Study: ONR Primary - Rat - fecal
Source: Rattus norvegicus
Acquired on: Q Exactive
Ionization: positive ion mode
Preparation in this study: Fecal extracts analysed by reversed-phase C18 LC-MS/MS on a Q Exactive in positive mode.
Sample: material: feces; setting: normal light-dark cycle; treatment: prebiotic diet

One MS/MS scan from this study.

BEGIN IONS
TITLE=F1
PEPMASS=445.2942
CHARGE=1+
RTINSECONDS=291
202.0836 100
409.2733 95 C27H37O3+ loss of 2 H2O
391.2643 57 C27H35O2+ loss of 3 H2O
81.0701 56 C6H9+
75.0266 51
427.2857 49 C27H39O4+ loss of H2O
203.0873 47
445.2956 47 precursor
109.1011 46 C8H13+
316.1707 41
95.0856 41 C7H11+
107.0854 39 C8H11+
159.1169 39 C12H15+
121.1013 38 C9H13+
148.0734 36
147.1169 35 C11H15+
119.0855 34 C9H11+
145.1015 33 C11H13+
END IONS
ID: Composition C27H41O5+; not identified further. (p = 1.00)
